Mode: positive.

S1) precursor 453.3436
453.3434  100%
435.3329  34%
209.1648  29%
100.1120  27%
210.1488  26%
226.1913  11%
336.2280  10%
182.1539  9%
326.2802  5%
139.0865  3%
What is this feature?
Ion formula C24H45N4O4+; adduct and structure open. RT 4.7 min.
Peak formulas, by exact mass: 100.1120 C6H14N+; 139.0865 C7H11N2O+; 182.1539 C11H20NO+; 209.1648 C12H21N2O+; 210.1488 C12H20NO2+; 226.1913 C12H24N3O+; 326.2802 C18H36N3O2+ loss of C6H9NO2; 336.2280 C18H30N3O3+ loss of C6H15NO; 435.3329 C24H43N4O3+ loss of H2O; 453.3434 C24H45N4O4+ precursor

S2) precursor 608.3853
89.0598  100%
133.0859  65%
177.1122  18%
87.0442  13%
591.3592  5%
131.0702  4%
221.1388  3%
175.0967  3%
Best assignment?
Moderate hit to HO-PEG13-OH, C(COCCOCCOCCOCCOCCOCCO)OCCOCCOCCOCCOCCOCCO; C26H54O14 as [M+NH4]+. The formula is firmer than the structure. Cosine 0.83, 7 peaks. RT 4.6 min.
Peak formulas, by exact mass: 87.0442 C4H7O2+; 89.0598 C4H9O2+; 133.0859 C6H13O3+; 177.1122 C8H17O4+; 221.1388 C10H21O5+

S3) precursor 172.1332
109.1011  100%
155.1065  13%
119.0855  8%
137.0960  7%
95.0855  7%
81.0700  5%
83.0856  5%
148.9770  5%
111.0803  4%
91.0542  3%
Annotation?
Ion C9H18NO2+, likely [M+NH4]+ of C9H14O2; structure open. RT 4.3 min.
Peak formulas, by exact mass: 81.0700 C6H9+ loss of C3H9NO2; 83.0856 C6H11+ loss of C3H7NO2; 95.0855 C7H11+ loss of C2H7NO2; 109.1011 C8H13+ loss of CH5NO2; 111.0803 C7H11O+ loss of C2H7NO; 119.0855 C9H11+ loss of 2 H2O + NH3; 137.0960 C9H13O+ loss of H2O + NH3; 155.1065 C9H15O2+ loss of NH3

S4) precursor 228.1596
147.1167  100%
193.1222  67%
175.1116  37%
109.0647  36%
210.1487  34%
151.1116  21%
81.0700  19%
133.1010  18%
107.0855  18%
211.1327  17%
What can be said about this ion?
Level 3: related to the [M+H]+ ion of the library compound, NC(CCCCCC(=O)O)CCCCC(=O)O, with -H2O (-18.0106 Da). (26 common, 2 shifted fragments) Ion formula C12H22NO3+. The formula is firmer than the structure. RT 4.2 min.
Peak formulas, by exact mass: 81.0700 C6H9+ loss of C6H13NO3; 107.0855 C8H11+ loss of C4H11NO3; 109.0647 C7H9O+ loss of C5H13NO2; 133.1010 C10H13+ loss of C2H9NO3; 147.1167 C11H15+ loss of CH7NO3; 151.1116 C10H15O+ loss of C2H7NO2; 175.1116 C12H15O+ loss of 2 H2O + NH3; 193.1222 C12H17O2+ loss of H2O + NH3; 211.1327 C12H19O3+ loss of NH3

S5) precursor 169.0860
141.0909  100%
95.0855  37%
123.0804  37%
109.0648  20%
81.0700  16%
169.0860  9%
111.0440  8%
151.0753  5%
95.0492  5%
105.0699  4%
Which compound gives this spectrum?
Ion formula C9H13O3+; adduct and structure open. RT 3.6 min.
Chance of each structure: 0.07 4,7-dioxononanoic acid, CCC(=O)CCC(=O)CCC(=O)O as [M+H-H2O]+; 0.04 Epoxyoxophorone, CC1(C)CC(=O)C2OC2(C)C1=O as [M+H]+; 0.89 none of these
Peak formulas, by exact mass: 81.0700 C6H9+ loss of C3H4O3; 95.0492 C6H7O+ loss of C3H6O2; 95.0855 C7H11+ loss of C2H2O3; 105.0699 C8H9+ loss of CH2O2 + H2O; 109.0648 C7H9O+ loss of C2H4O2; 111.0440 C6H7O2+ loss of C3H6O; 123.0804 C8H11O+ loss of CH2O2; 141.0909 C8H13O2+ loss of CO; 151.0753 C9H11O2+ loss of H2O; 169.0860 C9H13O3+ precursor

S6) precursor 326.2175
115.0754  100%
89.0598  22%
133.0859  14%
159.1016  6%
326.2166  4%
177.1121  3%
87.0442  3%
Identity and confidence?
Ion C14H32NO7+, likely [M+NH4]+ of C14H28O7; structure open. RT 4.1 min.
Chance of each structure for C14H28O7 [M+NH4]+: 0.41 CC(=O)CCOCCOCCOCCOCCOCCO; 0.26 C=COCCOCCOCCOCCOCCOCCO; 0.03 CCCC(=O)OCCOCCOCCOCCOCCO; 0.30 none of these
Peak formulas, by exact mass: 89.0598 C4H9O2+; 115.0754 C6H11O2+; 133.0859 C6H13O3+ loss of C8H19NO4; 159.1016 C8H15O3+ loss of C6H17NO4; 326.2166 C14H32NO7+ precursor

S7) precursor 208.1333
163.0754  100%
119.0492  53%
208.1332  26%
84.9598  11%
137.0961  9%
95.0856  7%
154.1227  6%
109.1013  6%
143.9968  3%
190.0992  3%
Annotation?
Ion formula C12H18NO2+; adduct and structure open. RT 4.5 min.
Peak formulas, by exact mass: 95.0856 C7H11+ loss of C5H7NO2; 109.1013 C8H13+ loss of C4H5NO2; 119.0492 C8H7O+ loss of C4H11NO; 137.0961 C9H13O+ loss of C3H5NO; 154.1227 C9H16NO+ loss of C3H2O; 163.0754 C10H11O2+ loss of C2H7N; 208.1332 C12H18NO2+ precursor

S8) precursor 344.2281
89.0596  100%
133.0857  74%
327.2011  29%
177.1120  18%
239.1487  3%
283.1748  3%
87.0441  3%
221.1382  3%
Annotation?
heptaethylene glycol, OCCOCCOCCOCCOCCOCCOCCO; C14H30O8, [M+NH4]+. No standard was run. RT 3.3 min.
Chance of each structure for C14H30O8 [M+NH4]+: 0.96 heptaethylene glycol, OCCOCCOCCOCCOCCOCCOCCO; 0.04 none of these
Peak formulas, by exact mass: 89.0596 C4H9O2+ (*CCOCCO); 133.0857 C6H13O3+ (*CCOCCOCCO); 177.1120 C8H17O4+ (*CCOCCOCCOCCO); 327.2011 C14H31O8+ loss of NH3

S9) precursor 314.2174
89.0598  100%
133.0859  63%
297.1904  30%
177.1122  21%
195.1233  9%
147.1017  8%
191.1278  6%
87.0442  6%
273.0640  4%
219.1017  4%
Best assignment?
Ion C13H32NO7+, likely [M+NH4]+ of C13H28O7; structure open. RT 3.5 min.
Chance of each structure for C13H28O7 [M+NH4]+: 0.30 hexaethylene glycol monomethyl ether, COCCOCCOCCOCCOCCOCCO; 0.25 OCCCOCCOCCOCCOCCOCCO; 0.07 CC(O)COCCOCCOCCOCCOCCO; 0.38 none of these
Peak formulas, by exact mass: 87.0442 C4H7O2+; 89.0598 C4H9O2+; 133.0859 C6H13O3+ loss of C7H19NO4; 147.1017 C7H15O3+ loss of C6H17NO4; 195.1233 C8H19O5+ loss of C5H13NO2; 297.1904 C13H29O7+ loss of NH3

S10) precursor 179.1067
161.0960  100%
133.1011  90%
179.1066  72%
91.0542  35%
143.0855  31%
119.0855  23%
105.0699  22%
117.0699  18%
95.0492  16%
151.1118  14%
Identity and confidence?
Ion formula C11H15O2+; adduct and structure open. RT 4.2 min.
Peak formulas, by exact mass: 91.0542 C7H7+ loss of C4H8O2; 95.0492 C6H7O+ loss of C5H8O; 105.0699 C8H9+ loss of C3H6O2; 117.0699 C9H9+ loss of C2H6O2; 119.0855 C9H11+ loss of C2H4O2; 133.1011 C10H13+ loss of CH2O2; 143.0855 C11H11+ loss of 2 H2O; 151.1118 C10H15O+ loss of CO; 161.0960 C11H13O+ loss of H2O; 179.1066 C11H15O2+ precursor

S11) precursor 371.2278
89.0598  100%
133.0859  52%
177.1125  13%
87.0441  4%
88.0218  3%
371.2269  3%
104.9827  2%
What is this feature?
Octaethylene glycol, OCCOCCOCCOCCOCCOCCOCCOCCO; C16H34O9, [M+H]+. No standard was run. Likely class: Organooxygen compounds. RT 3.6 min.
Chance of each structure for C16H34O9 [M+H]+: 0.92 Octaethylene glycol, OCCOCCOCCOCCOCCOCCOCCOCCO; 0.08 none of these
Peak formulas, by exact mass: 89.0598 C4H9O2+ (*CCOCCO); 133.0859 C6H13O3+ (*CCOCCOCCO); 177.1125 C8H17O4+ (*CCOCCOCCOCCO); 371.2269 C16H35O9+ precursor

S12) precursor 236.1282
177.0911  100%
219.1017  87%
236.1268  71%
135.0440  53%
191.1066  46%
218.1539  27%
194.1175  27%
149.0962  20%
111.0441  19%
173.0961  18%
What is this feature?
Ion formula C13H18NO3+; adduct and structure open. RT 3.7 min.
Peak formulas, by exact mass: 111.0441 C6H7O2+ loss of C7H11NO; 135.0440 C8H7O2+ loss of C5H11NO; 149.0962 C10H13O+ loss of C3H5NO2; 173.0961 C12H13O+ loss of CH5NO2; 177.0911 C11H13O2+ loss of C2H5NO; 191.1066 C12H15O2+ loss of CH3NO; 194.1175 C11H16NO2+ loss of C2H2O; 219.1017 C13H15O3+ loss of NH3; 236.1268 C13H18NO3+ precursor

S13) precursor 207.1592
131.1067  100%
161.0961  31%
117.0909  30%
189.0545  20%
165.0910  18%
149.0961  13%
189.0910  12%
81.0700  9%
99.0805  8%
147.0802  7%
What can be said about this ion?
Ion C10H23O4+, likely [M+H]+ of C10H22O4; structure open. RT 4.5 min.
Peak formulas, by exact mass: 81.0700 C6H9+ loss of C4H14O4; 99.0805 C6H11O+ loss of C4H12O3; 117.0909 C6H13O2+ loss of C4H10O2; 131.1067 C7H15O2+ loss of C3H8O2

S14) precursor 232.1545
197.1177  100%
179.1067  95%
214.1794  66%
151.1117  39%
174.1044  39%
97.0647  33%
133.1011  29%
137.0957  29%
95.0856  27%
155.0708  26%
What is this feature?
Ion formula C11H22NO4+; adduct and structure open. RT 4.0 min.
Peak formulas, by exact mass: 95.0856 C7H11+ loss of C4H11NO4; 97.0647 C6H9O+ loss of C5H13NO3; 133.1011 C10H13+ loss of CH9NO4; 137.0957 C9H13O+ loss of C2H9NO3; 151.1117 C10H15O+ loss of CH7NO3; 155.0708 C8H11O3+ loss of C3H11NO; 179.1067 C11H15O2+ loss of 2 H2O + NH3; 197.1177 C11H17O3+ loss of H2O + NH3

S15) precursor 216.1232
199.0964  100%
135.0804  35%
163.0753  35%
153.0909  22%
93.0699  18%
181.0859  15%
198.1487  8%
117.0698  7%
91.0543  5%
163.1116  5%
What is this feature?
Ion C10H18NO4+, likely [M+NH4]+ of C10H14O4; structure open. RT 3.6 min.
Chance of each structure for C10H14O4 [M+NH4]+: 0.05 5-[2-(5-oxooxolan-2-yl)ethyl]oxolan-2-one, O=C1CCC(CCC2CCC(=O)O2)O1; 0.05 5-methyl-5-[(5-oxooxolan-2-yl)methyl]oxolan-2-one, CC1(CC2CCC(=O)O2)CCC(=O)O1; 0.90 none of these
Peak formulas, by exact mass: 91.0543 C7H7+ loss of C3H11NO4; 93.0699 C7H9+ loss of C3H9NO4; 117.0698 C9H9+ loss of CH9NO4; 135.0804 C9H11O+ loss of CH7NO3; 153.0909 C9H13O2+ loss of CH5NO2; 163.0753 C10H11O2+ loss of 2 H2O + NH3; 181.0859 C10H13O3+ loss of H2O + NH3; 199.0964 C10H15O4+ loss of NH3

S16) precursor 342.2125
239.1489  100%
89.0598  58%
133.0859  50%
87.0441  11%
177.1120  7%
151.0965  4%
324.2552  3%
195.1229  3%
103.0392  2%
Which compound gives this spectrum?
Ion C14H32NO8+, likely [M+NH4]+ of C14H28O8; structure open. RT 3.7 min.
Chance of each structure for C14H28O8 [M+NH4]+: 0.05 COC(=O)CCOCCOCCOCCOCCOCCO; 0.04 CC(C)(OCCOCCOCCOCCOCCO)C(=O)O (in silico); 0.03 formylmethyl hexaethylene glycol, O=CCOCCOCCOCCOCCOCCOCCO; 0.88 none of these
Peak formulas, by exact mass: 87.0441 C4H7O2+; 89.0598 C4H9O2+; 133.0859 C6H13O3+; 151.0965 C6H15O4+ loss of C8H17NO4; 177.1120 C8H17O4+ loss of C6H15NO4; 239.1489 C10H23O6+ loss of C4H9NO2

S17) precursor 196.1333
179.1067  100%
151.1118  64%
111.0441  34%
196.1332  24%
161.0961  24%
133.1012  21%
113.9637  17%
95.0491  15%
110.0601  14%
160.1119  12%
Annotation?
Ion formula C11H18NO2+; adduct and structure open. RT 4.1 min.
Peak formulas, by exact mass: 95.0491 C6H7O+ loss of C5H11NO; 110.0601 C6H8NO+ loss of C5H10O; 111.0441 C6H7O2+ loss of C5H11N; 133.1012 C10H13+ loss of CH5NO2; 151.1118 C10H15O+ loss of CH3NO; 160.1119 C11H14N+ loss of 2 H2O; 161.0961 C11H13O+ loss of H2O + NH3; 179.1067 C11H15O2+ loss of NH3; 196.1332 C11H18NO2+ precursor

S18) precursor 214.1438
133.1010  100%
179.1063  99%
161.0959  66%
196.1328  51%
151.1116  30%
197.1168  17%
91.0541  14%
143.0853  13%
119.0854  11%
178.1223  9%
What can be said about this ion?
Ion formula C11H20NO3+; adduct and structure open. RT 4.2 min.
Peak formulas, by exact mass: 91.0541 C7H7+ loss of C4H13NO3; 119.0854 C9H11+ loss of C2H9NO3; 133.1010 C10H13+ loss of CH7NO3; 143.0853 C11H11+ loss of H9NO3; 151.1116 C10H15O+ loss of CH5NO2; 161.0959 C11H13O+ loss of 2 H2O + NH3; 178.1223 C11H16NO+ loss of 2 H2O; 179.1063 C11H15O2+ loss of H2O + NH3; 196.1328 C11H18NO2+ loss of H2O; 197.1168 C11H17O3+ loss of NH3

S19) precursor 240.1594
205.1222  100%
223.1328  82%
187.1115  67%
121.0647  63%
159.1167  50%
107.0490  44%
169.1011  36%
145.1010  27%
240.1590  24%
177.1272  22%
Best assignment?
Ion formula C13H22NO3+; adduct and structure open. RT 3.9 min.
Peak formulas, by exact mass: 107.0490 C7H7O+ loss of C6H15NO2; 121.0647 C8H9O+ loss of C5H13NO2; 145.1010 C11H13+ loss of C2H9NO3; 159.1167 C12H15+ loss of CH7NO3; 169.1011 C13H13+ loss of H9NO3; 177.1272 C12H17O+ loss of CH5NO2; 187.1115 C13H15O+ loss of 2 H2O + NH3; 205.1222 C13H17O2+ loss of H2O + NH3; 223.1328 C13H19O3+ loss of NH3; 240.1590 C13H22NO3+ precursor

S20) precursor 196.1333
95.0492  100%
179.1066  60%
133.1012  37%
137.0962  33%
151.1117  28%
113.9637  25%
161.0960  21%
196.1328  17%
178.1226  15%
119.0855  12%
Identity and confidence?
Ion formula C11H18NO2+; adduct and structure open. RT 3.7 min.
Peak formulas, by exact mass: 95.0492 C6H7O+ loss of C5H11NO; 119.0855 C9H11+ loss of C2H7NO2; 133.1012 C10H13+ loss of CH5NO2; 137.0962 C9H13O+ loss of C2H5NO; 151.1117 C10H15O+ loss of CH3NO; 161.0960 C11H13O+ loss of H2O + NH3; 178.1226 C11H16NO+ loss of H2O; 179.1066 C11H15O2+ loss of NH3; 196.1328 C11H18NO2+ precursor

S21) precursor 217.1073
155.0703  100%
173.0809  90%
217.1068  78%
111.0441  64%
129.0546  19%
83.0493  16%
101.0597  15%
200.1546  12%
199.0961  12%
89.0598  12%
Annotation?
Ion formula C10H17O5+; adduct and structure open. RT 4.7 min.
Peak formulas, by exact mass: 83.0493 C5H7O+ loss of C5H10O4; 89.0598 C4H9O2+ loss of C6H8O3; 101.0597 C5H9O2+ loss of C5H8O3; 111.0441 C6H7O2+ loss of C4H10O3; 129.0546 C6H9O3+ loss of C4H8O2; 155.0703 C8H11O3+ loss of C2H6O2; 173.0809 C8H13O4+ loss of C2H4O; 199.0961 C10H15O4+ loss of H2O; 217.1068 C10H17O5+ precursor

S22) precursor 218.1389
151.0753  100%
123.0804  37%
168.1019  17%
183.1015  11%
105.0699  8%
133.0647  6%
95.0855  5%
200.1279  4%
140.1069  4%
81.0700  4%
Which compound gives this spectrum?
Ion formula C10H20NO4+; adduct and structure open. RT 3.4 min.
Peak formulas, by exact mass: 95.0855 C7H11+ loss of C3H9NO4; 105.0699 C8H9+ loss of C2H11NO4; 123.0804 C8H11O+ loss of C2H9NO3; 133.0647 C9H9O+ loss of CH11NO3; 151.0753 C9H11O2+ loss of CH9NO2; 168.1019 C9H14NO2+ loss of CH6O2; 183.1015 C10H15O3+ loss of H2O + NH3; 200.1279 C10H18NO3+ loss of H2O

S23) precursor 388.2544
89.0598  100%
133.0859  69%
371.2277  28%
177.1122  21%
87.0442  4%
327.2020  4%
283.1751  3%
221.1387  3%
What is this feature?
Octaethylene glycol, OCCOCCOCCOCCOCCOCCOCCOCCO; C16H34O9, [M+NH4]+. No standard was run. RT 3.6 min.
Chance of each structure for C16H34O9 [M+NH4]+: 0.91 Octaethylene glycol, OCCOCCOCCOCCOCCOCCOCCOCCO; 0.09 none of these
Peak formulas, by exact mass: 89.0598 C4H9O2+ (*CCOCCO); 133.0859 C6H13O3+ (*CCOCCOCCO); 177.1122 C8H17O4+ (*CCOCCOCCOCCO); 371.2277 C16H35O9+ loss of NH3

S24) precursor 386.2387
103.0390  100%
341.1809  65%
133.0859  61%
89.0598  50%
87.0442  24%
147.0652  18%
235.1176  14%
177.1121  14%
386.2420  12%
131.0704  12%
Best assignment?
Ion C16H36NO9+, likely [M+NH4]+ of C16H32O9; structure open. RT 3.4 min.
Chance of each structure for C16H32O9 [M+NH4]+: 0.14 CCOC(=O)COCCOCCOCCOCCOCCOCCO; 0.86 none of these
Peak formulas, by exact mass: 87.0442 C4H7O2+; 89.0598 C4H9O2+; 103.0390 C4H7O3+; 131.0704 C6H11O3+; 133.0859 C6H13O3+; 147.0652 C6H11O4+; 177.1121 C8H17O4+; 341.1809 C14H29O9+ loss of C2H7N; 386.2420 C16H36NO9+ precursor

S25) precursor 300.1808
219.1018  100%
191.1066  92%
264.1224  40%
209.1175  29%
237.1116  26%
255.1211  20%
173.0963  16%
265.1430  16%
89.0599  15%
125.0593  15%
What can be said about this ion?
Ion C15H26NO5+, likely [M+NH4]+ of C15H22O5; structure open. RT 4.5 min.
Peak formulas, by exact mass: 89.0599 C4H9O2+; 125.0593 C7H9O2+ loss of C8H17NO3; 173.0963 C12H13O+ loss of C3H13NO4; 191.1066 C12H15O2+ loss of C3H11NO3; 209.1175 C12H17O3+ loss of C3H9NO2; 219.1018 C13H15O3+ loss of C2H11NO2; 237.1116 C13H17O4+ loss of C2H9NO; 265.1430 C15H21O4+ loss of H2O + NH3

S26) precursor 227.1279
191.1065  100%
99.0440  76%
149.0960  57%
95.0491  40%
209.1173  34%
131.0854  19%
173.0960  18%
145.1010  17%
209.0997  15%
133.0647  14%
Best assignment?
Ion formula C12H19O4+; adduct and structure open. RT 4.4 min.
Peak formulas, by exact mass: 95.0491 C6H7O+ loss of C6H12O3; 99.0440 C5H7O2+ loss of C7H12O2; 131.0854 C10H11+ loss of C2H8O4; 133.0647 C9H9O+ loss of C3H10O3; 145.1010 C11H13+ loss of CH6O4; 149.0960 C10H13O+ loss of C2H6O3; 173.0960 C12H13O+ loss of 3 H2O; 191.1065 C12H15O2+ loss of 2 H2O; 209.1173 C12H17O3+ loss of H2O

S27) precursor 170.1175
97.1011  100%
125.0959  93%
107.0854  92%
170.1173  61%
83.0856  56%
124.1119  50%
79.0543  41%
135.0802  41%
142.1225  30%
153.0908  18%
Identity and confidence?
Ion formula C9H16NO2+; adduct and structure open. RT 4.1 min.
Peak formulas, by exact mass: 79.0543 C6H7+ loss of C3H9NO2; 83.0856 C6H11+ loss of C3H5NO2; 97.1011 C7H13+ loss of C2H3NO2; 107.0854 C8H11+ loss of CH5NO2; 124.1119 C8H14N+ loss of CH2O2; 125.0959 C8H13O+ loss of CH3NO; 135.0802 C9H11O+ loss of H2O + NH3; 142.1225 C8H16NO+ loss of CO; 153.0908 C9H13O2+ loss of NH3; 170.1173 C9H16NO2+ precursor

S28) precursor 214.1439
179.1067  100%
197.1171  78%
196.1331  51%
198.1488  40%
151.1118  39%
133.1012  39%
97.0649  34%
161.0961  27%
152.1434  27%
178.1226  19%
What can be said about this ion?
Ion formula C11H20NO3+; adduct and structure open. RT 3.5 min.
Peak formulas, by exact mass: 97.0649 C6H9O+ loss of C5H11NO2; 133.1012 C10H13+ loss of CH7NO3; 151.1118 C10H15O+ loss of CH5NO2; 152.1434 C10H18N+ loss of CH2O3; 161.0961 C11H13O+ loss of 2 H2O + NH3; 178.1226 C11H16NO+ loss of 2 H2O; 179.1067 C11H15O2+ loss of H2O + NH3; 196.1331 C11H18NO2+ loss of H2O; 197.1171 C11H17O3+ loss of NH3

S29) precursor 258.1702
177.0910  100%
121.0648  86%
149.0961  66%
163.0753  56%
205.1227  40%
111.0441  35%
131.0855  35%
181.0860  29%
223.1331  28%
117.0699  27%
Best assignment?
Ion formula C13H24NO4+; adduct and structure open. RT 4.3 min.
Peak formulas, by exact mass: 111.0441 C6H7O2+ loss of C7H17NO2; 117.0699 C9H9+ loss of C4H15NO4; 121.0648 C8H9O+ loss of C5H15NO3; 131.0855 C10H11+ loss of C3H13NO4; 149.0961 C10H13O+ loss of C3H11NO3; 163.0753 C10H11O2+ loss of C3H13NO2; 177.0910 C11H13O2+ loss of C2H11NO2; 181.0860 C10H13O3+ loss of C3H11NO; 205.1227 C13H17O2+ loss of 2 H2O + NH3; 223.1331 C13H19O3+ loss of H2O + NH3

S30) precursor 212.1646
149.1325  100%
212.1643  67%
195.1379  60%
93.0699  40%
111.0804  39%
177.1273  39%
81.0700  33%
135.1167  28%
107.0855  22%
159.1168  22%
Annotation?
Ion formula C12H22NO2+; adduct and structure open. RT 4.3 min.
Peak formulas, by exact mass: 81.0700 C6H9+ loss of C6H13NO2; 93.0699 C7H9+ loss of C5H13NO2; 107.0855 C8H11+ loss of C4H11NO2; 111.0804 C7H11O+ loss of C5H11NO; 135.1167 C10H15+ loss of C2H7NO2; 149.1325 C11H17+ loss of CH5NO2; 159.1168 C12H15+ loss of 2 H2O + NH3; 177.1273 C12H17O+ loss of H2O + NH3; 195.1379 C12H19O2+ loss of NH3; 212.1643 C12H22NO2+ precursor

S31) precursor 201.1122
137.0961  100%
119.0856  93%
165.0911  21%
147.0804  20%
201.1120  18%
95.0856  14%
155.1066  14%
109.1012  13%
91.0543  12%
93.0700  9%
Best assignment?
Ion formula C10H17O4+; adduct and structure open. RT 4.6 min.
Peak formulas, by exact mass: 91.0543 C7H7+ loss of C3H10O4; 93.0700 C7H9+ loss of C3H8O4; 95.0856 C7H11+ loss of C3H6O4; 109.1012 C8H13+ loss of C2H4O4; 119.0856 C9H11+ loss of CH6O4; 137.0961 C9H13O+ loss of CH2O2 + H2O; 147.0804 C10H11O+ loss of 3 H2O; 155.1066 C9H15O2+ loss of CH2O2; 165.0911 C10H13O2+ loss of 2 H2O; 201.1120 C10H17O4+ precursor

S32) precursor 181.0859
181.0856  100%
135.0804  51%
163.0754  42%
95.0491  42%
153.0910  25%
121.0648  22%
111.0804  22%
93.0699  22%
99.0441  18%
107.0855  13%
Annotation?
Ion formula C10H13O3+; adduct and structure open. RT 4.0 min.
Peak formulas, by exact mass: 93.0699 C7H9+ loss of C3H4O3; 95.0491 C6H7O+ loss of C4H6O2; 99.0441 C5H7O2+ loss of C5H6O; 107.0855 C8H11+ loss of C2H2O3; 111.0804 C7H11O+ loss of C3H2O2; 121.0648 C8H9O+ loss of C2H4O2; 135.0804 C9H11O+ loss of CH2O2; 153.0910 C9H13O2+ loss of CO; 163.0754 C10H11O2+ loss of H2O; 181.0856 C10H13O3+ precursor

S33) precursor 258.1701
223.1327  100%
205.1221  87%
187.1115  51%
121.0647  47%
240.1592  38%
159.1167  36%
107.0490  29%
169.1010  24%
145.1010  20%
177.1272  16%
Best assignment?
Ion formula C13H24NO4+; adduct and structure open. RT 3.9 min.
Peak formulas, by exact mass: 107.0490 C7H7O+ loss of C6H17NO3; 121.0647 C8H9O+ loss of C5H15NO3; 145.1010 C11H13+ loss of C2H11NO4; 159.1167 C12H15+ loss of CH9NO4; 169.1010 C13H13+ loss of H11NO4; 177.1272 C12H17O+ loss of CH7NO3; 187.1115 C13H15O+ loss of H9NO3; 205.1221 C13H17O2+ loss of 2 H2O + NH3; 223.1327 C13H19O3+ loss of H2O + NH3; 240.1592 C13H22NO3+ loss of H2O

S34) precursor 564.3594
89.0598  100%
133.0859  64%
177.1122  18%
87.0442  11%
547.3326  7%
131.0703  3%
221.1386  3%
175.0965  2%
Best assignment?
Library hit: dodecaethylene glycol; C24H50O13; [M+NH4]+; OCCOCCOCCOCCOCCOCCOCCOCCOCCOCCOCCOCCO. No standard was run, so an isomer is possible. RT 4.5 min.
Peak formulas, by exact mass: 87.0442 C4H7O2+; 89.0598 C4H9O2+ (*CCOCCO); 131.0703 C6H11O3+; 133.0859 C6H13O3+ (*CCOCCOCCO); 175.0965 C8H15O4+; 177.1122 C8H17O4+ (*CCOCCOCCOCCO); 221.1386 C10H21O5+ (*CCOCCOCCOCCOCCO); 547.3326 C24H51O13+ loss of NH3

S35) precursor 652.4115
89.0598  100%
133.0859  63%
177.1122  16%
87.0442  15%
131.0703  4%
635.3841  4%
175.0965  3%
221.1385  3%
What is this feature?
C28H58O15, [M+NH4]+: HO-PEG14-OH or an isomer (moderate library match). OCCOCCOCCOCCOCCOCCOCCOCCOCCOCCOCCOCCOCCOCCO. RT 4.8 min.
Peak formulas, by exact mass: 87.0442 C4H7O2+; 89.0598 C4H9O2+; 131.0703 C6H11O3+; 133.0859 C6H13O3+; 175.0965 C8H15O4+; 177.1122 C8H17O4+; 221.1385 C10H21O5+

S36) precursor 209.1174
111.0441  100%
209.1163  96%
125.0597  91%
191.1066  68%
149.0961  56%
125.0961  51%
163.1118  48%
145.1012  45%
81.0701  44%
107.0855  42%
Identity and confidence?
Ion formula C12H17O3+; adduct and structure open. RT 4.3 min.
Peak formulas, by exact mass: 81.0701 C6H9+ loss of C6H8O3; 107.0855 C8H11+ loss of C4H6O3; 111.0441 C6H7O2+ loss of C6H10O; 125.0597 C7H9O2+ loss of C5H8O; 125.0961 C8H13O+ loss of C4H4O2; 145.1012 C11H13+ loss of CH2O2 + H2O; 149.0961 C10H13O+ loss of C2H4O2; 163.1118 C11H15O+ loss of CH2O2; 191.1066 C12H15O2+ loss of H2O; 209.1163 C12H17O3+ precursor

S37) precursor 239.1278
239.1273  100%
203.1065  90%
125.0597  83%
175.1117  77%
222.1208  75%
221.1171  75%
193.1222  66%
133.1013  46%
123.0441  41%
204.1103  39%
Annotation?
Ion formula C13H19O4+; adduct and structure open. RT 4.1 min.
Peak formulas, by exact mass: 123.0441 C7H7O2+ loss of C6H12O2; 125.0597 C7H9O2+ loss of C6H10O2; 133.1013 C10H13+ loss of C3H6O4; 175.1117 C12H15O+ loss of CH2O2 + H2O; 193.1222 C12H17O2+ loss of CH2O2; 203.1065 C13H15O2+ loss of 2 H2O; 221.1171 C13H17O3+ loss of H2O; 239.1273 C13H19O4+ precursor

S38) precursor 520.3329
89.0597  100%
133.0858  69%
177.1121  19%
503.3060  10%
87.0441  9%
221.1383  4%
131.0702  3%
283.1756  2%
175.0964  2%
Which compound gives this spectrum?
Neutral formula C22H46O12 ([M+NH4]+); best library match undecaethylene glycol, SMILES OCCOCCOCCOCCOCCOCCOCCOCCOCCOCCOCCO. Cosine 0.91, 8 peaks. RT 4.3 min.
Peak formulas, by exact mass: 87.0441 C4H7O2+; 89.0597 C4H9O2+ (*CCOCCO); 131.0702 C6H11O3+; 133.0858 C6H13O3+ (*CCOCCOCCO); 175.0964 C8H15O4+; 177.1121 C8H17O4+ (*CCOCCOCCOCCO); 221.1383 C10H21O5+ (*CCOCCOCCOCCOCCO); 503.3060 C22H47O12+ loss of NH3

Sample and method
Source given for the study: environmental samples
Mass spectrometer: Q Exactive
Preparation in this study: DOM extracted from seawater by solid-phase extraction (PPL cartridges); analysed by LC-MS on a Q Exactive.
Method: Q Exactive LC-MS
Extract: solid-phase extraction (PPL)
Material: coral reef seawater dissolved organic matter
Setting: coral reef
Data set: DOM - Curacao Coral Reef
Keywords: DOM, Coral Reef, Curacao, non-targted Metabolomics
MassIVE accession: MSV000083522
